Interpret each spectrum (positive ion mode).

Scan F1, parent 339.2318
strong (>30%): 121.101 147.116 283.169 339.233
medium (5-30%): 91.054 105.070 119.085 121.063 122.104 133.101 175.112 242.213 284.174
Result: Composition C23H31O2+; not identified further. Retention time: 684 s.
Peak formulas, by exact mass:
  91.054 = C7H7+
  105.070 = C8H9+
  119.085 = C9H11+
  121.101 = C9H13+
  133.101 = C10H13+
  147.116 = C11H15+
  175.112 = C12H15O+
  283.169 = C19H23O2+
  339.233 = C23H31O2+ (precursor)

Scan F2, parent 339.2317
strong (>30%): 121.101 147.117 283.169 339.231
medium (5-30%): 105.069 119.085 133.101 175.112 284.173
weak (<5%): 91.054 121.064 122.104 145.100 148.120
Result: Composition C23H31O2+; not identified further. Retention time: 686 s.
Peak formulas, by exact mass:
  105.069 = C8H9+
  119.085 = C9H11+
  121.064 = C8H9O+
  121.101 = C9H13+
  133.101 = C10H13+
  147.117 = C11H15+
  175.112 = C12H15O+
  283.169 = C19H23O2+
  339.231 = C23H31O2+ (precursor)

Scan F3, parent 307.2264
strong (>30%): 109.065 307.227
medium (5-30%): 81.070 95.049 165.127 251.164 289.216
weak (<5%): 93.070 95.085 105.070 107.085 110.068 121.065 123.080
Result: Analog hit: FA 18:3;O2 | [M+H-H2O]+ | delta +14.0157 | +CH2. That gives C19H31O3+. The scaffold is a hypothesis. Retention time: 694 s.
Peak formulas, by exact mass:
  81.070 = C6H9+
  93.070 = C7H9+
  95.049 = C6H7O+
  95.085 = C7H11+
  105.070 = C8H9+
  107.085 = C8H11+
  109.065 = C7H9O+
  121.065 = C8H9O+
  123.080 = C8H11O+
  165.127 = C11H17O+
  289.216 = C19H29O2+
  307.227 = C19H31O3+ (precursor)

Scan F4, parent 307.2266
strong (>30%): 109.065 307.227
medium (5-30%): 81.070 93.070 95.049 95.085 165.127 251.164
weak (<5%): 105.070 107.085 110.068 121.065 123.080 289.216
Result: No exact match. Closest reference: FA 18:3;O2 ([M+H-H2O]+ 293.2111), shifted by +14.0157 (+CH2). Ion formula C19H31O3+. Treat the relationship as a lead only. Retention time: 696 s.
Peak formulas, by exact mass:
  81.070 = C6H9+
  93.070 = C7H9+
  95.049 = C6H7O+
  95.085 = C7H11+
  105.070 = C8H9+
  107.085 = C8H11+
  109.065 = C7H9O+
  121.065 = C8H9O+
  123.080 = C8H11O+
  165.127 = C11H17O+
  289.216 = C19H29O2+
  307.227 = C19H31O3+ (precursor)

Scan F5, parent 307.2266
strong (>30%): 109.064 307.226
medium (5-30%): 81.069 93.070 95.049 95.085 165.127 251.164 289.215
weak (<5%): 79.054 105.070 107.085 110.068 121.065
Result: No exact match. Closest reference: FA 18:3;O2 ([M+H-H2O]+ 293.2111), shifted by +14.0157 (+CH2). That gives C19H31O3+. The formula is firmer than the structure. Retention time: 697 s.
Peak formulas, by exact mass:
  79.054 = C6H7+
  81.069 = C6H9+
  93.070 = C7H9+
  95.049 = C6H7O+
  95.085 = C7H11+
  105.070 = C8H9+
  107.085 = C8H11+
  109.064 = C7H9O+
  121.065 = C8H9O+
  165.127 = C11H17O+
  289.215 = C19H29O2+
  307.226 = C19H31O3+ (precursor)

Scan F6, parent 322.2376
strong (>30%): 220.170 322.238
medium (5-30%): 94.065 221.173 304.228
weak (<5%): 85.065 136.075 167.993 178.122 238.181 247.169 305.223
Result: Composition C19H32NO3+; not identified further. Retention time: 699 s.
Peak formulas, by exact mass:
  85.065 = C5H9O+
  94.065 = C6H8N+
  178.122 = C11H16NO+
  220.170 = C14H22NO+
  247.169 = C16H23O2+
  322.238 = C19H32NO3+ (precursor)

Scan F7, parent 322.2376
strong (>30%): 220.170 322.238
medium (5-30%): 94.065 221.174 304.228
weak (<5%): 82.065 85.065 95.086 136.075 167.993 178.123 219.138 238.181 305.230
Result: Composition C19H32NO3+; not identified further. Retention time: 700 s.
Peak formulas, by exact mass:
  85.065 = C5H9O+
  94.065 = C6H8N+
  178.123 = C11H16NO+
  220.170 = C14H22NO+
  322.238 = C19H32NO3+ (precursor)

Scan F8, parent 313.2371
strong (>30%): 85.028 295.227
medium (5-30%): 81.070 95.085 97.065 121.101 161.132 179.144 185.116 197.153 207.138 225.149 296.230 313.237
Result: C18H33O4+; most likely C18H32O4 as [M+H]+. No structure assigned. Retention time: 700 s.
Peak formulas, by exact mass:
  81.070 = C6H9+
  85.028 = C4H5O2+
  95.085 = C7H11+
  97.065 = C6H9O+
  121.101 = C9H13+
  161.132 = C12H17+
  185.116 = C10H17O3+
  197.153 = C12H21O2+
  225.149 = C13H21O3+
  295.227 = C18H31O3+
  313.237 = C18H33O4+ (precursor)

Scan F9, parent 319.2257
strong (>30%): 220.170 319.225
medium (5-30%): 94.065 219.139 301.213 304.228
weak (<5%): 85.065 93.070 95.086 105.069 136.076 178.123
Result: No confident match or formula. Retention time: 701 s.

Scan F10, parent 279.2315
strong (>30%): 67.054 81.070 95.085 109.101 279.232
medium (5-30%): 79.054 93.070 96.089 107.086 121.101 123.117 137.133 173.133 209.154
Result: Composition C18H31O2+; not identified further. Likely class: Fatty Acyls. Retention time: 701 s.
Peak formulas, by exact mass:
  67.054 = C5H7+
  79.054 = C6H7+
  81.070 = C6H9+
  93.070 = C7H9+
  95.085 = C7H11+
  107.086 = C8H11+
  109.101 = C8H13+
  121.101 = C9H13+
  123.117 = C9H15+
  137.133 = C10H17+
  209.154 = C13H21O2+
  279.232 = C18H31O2+ (precursor)

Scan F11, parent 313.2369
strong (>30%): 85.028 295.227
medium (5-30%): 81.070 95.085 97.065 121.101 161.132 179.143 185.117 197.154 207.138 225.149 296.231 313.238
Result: C18H33O4+; most likely C18H32O4 as [M+H]+. No structure assigned. Retention time: 702 s.
Peak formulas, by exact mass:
  81.070 = C6H9+
  85.028 = C4H5O2+
  95.085 = C7H11+
  97.065 = C6H9O+
  121.101 = C9H13+
  161.132 = C12H17+
  179.143 = C12H19O+
  185.117 = C10H17O3+
  197.154 = C12H21O2+
  225.149 = C13H21O3+
  295.227 = C18H31O3+
  313.238 = C18H33O4+ (precursor)

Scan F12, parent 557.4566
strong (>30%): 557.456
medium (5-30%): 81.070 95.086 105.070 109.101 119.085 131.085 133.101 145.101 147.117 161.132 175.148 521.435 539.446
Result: Composition C36H61O4+; not identified further. Likely class: Fatty Acyls. Retention time: 702 s.
Peak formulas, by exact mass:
  81.070 = C6H9+
  95.086 = C7H11+
  105.070 = C8H9+
  109.101 = C8H13+
  119.085 = C9H11+
  131.085 = C10H11+
  133.101 = C10H13+
  145.101 = C11H13+
  147.117 = C11H15+
  161.132 = C12H17+
  175.148 = C13H19+
  521.435 = C36H57O2+
  539.446 = C36H59O3+
  557.456 = C36H61O4+ (precursor)

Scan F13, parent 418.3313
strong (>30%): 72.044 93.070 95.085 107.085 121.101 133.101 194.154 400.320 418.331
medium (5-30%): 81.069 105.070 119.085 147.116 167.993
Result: Composition C26H44NO3+; not identified further. Likely class: Steroids and steroid derivatives. Retention time: 703 s.
Peak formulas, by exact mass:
  72.044 = C3H6NO+
  81.069 = C6H9+
  93.070 = C7H9+
  95.085 = C7H11+
  105.070 = C8H9+
  107.085 = C8H11+
  119.085 = C9H11+
  121.101 = C9H13+
  133.101 = C10H13+
  147.116 = C11H15+
  194.154 = C12H20NO+
  400.320 = C26H42NO2+
  418.331 = C26H44NO3+ (precursor)

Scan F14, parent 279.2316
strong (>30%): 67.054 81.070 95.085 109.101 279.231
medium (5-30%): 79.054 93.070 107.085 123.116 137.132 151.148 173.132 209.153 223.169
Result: Composition C18H31O2+; not identified further. Likely class: Fatty Acyls. Retention time: 704 s.
Peak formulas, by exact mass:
  67.054 = C5H7+
  79.054 = C6H7+
  81.070 = C6H9+
  93.070 = C7H9+
  95.085 = C7H11+
  107.085 = C8H11+
  109.101 = C8H13+
  123.116 = C9H15+
  137.132 = C10H17+
  151.148 = C11H19+
  209.153 = C13H21O2+
  223.169 = C14H23O2+
  279.231 = C18H31O2+ (precursor)

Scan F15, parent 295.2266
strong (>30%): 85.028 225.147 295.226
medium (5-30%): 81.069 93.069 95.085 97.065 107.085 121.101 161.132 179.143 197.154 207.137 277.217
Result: Composition C18H31O3+; not identified further. Co-elutes with F11, which gives this ion as a fragment: possibly formed in the source. Retention time: 704 s.
Peak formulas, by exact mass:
  81.069 = C6H9+
  85.028 = C4H5O2+
  93.069 = C7H9+
  95.085 = C7H11+
  97.065 = C6H9O+
  107.085 = C8H11+
  121.101 = C9H13+
  161.132 = C12H17+
  179.143 = C12H19O+
  197.154 = C12H21O2+
  207.137 = C13H19O2+
  225.147 = C13H21O3+
  295.226 = C18H31O3+ (precursor)

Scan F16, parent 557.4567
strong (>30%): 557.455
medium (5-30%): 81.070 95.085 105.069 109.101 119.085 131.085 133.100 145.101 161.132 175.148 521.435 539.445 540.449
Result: Best ion formula, uncertain: C36H61O4+. Retention time: 704 s.
Peak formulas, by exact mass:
  81.070 = C6H9+
  95.085 = C7H11+
  105.069 = C8H9+
  109.101 = C8H13+
  119.085 = C9H11+
  131.085 = C10H11+
  133.100 = C10H13+
  145.101 = C11H13+
  161.132 = C12H17+
  175.148 = C13H19+
  521.435 = C36H57O2+
  539.445 = C36H59O3+
  557.455 = C36H61O4+ (precursor)

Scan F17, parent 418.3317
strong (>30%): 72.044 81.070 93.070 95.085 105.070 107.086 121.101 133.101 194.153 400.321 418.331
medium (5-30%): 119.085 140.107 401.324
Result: Composition C26H44NO3+; not identified further. Likely class: Steroids and steroid derivatives. Retention time: 706 s.
Peak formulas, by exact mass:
  72.044 = C3H6NO+
  81.070 = C6H9+
  93.070 = C7H9+
  95.085 = C7H11+
  105.070 = C8H9+
  107.086 = C8H11+
  119.085 = C9H11+
  121.101 = C9H13+
  133.101 = C10H13+
  140.107 = C8H14NO+
  194.153 = C12H20NO+
  400.321 = C26H42NO2+
  418.331 = C26H44NO3+ (precursor)

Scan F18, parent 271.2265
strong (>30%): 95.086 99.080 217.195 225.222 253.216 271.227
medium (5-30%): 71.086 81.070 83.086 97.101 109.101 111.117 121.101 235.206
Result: Level 3: related to FA 18:2;O, with -C2H2 (-26.0157 Da). Likely C16H30O3, observed as [M+H]+. Reads as C2H2 fewer. Treat the relationship as a lead only. Retention time: 707 s.
Peak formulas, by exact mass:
  71.086 = C5H11+
  81.070 = C6H9+
  83.086 = C6H11+
  95.086 = C7H11+
  97.101 = C7H13+
  99.080 = C6H11O+
  109.101 = C8H13+
  111.117 = C8H15+
  121.101 = C9H13+
  217.195 = C16H25+
  225.222 = C15H29O+
  235.206 = C16H27O+
  253.216 = C16H29O2+
  271.227 = C16H31O3+ (precursor)

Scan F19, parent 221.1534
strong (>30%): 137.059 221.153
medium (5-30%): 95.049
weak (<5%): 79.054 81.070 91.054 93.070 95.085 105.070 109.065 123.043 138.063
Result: Composition C14H21O2+; not identified further. Retention time: 709 s.
Peak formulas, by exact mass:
  79.054 = C6H7+
  81.070 = C6H9+
  91.054 = C7H7+
  95.049 = C6H7O+
  105.070 = C8H9+
  109.065 = C7H9O+
  123.043 = C7H7O2+
  137.059 = C8H9O2+
  221.153 = C14H21O2+ (precursor)

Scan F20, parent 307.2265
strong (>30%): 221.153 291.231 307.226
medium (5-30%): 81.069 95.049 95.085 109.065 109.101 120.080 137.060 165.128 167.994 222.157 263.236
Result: Composition C19H31O3+; not identified further. Retention time: 709 s.
Peak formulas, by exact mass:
  81.069 = C6H9+
  95.049 = C6H7O+
  95.085 = C7H11+
  109.065 = C7H9O+
  109.101 = C8H13+
  137.060 = C8H9O2+
  165.128 = C11H17O+
  221.153 = C14H21O2+
  263.236 = C18H31O+
  307.226 = C19H31O3+ (precursor)

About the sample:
Sample origin: Burkholderia cenocepacia
Instrument: impact II
Medium: M9 minimal medium
Extract: C18 SPE
Method: positive mode, impact II
Strain: J2315
Project: 04142022 B.cenocepacia pigment specific metabolism
Keywords: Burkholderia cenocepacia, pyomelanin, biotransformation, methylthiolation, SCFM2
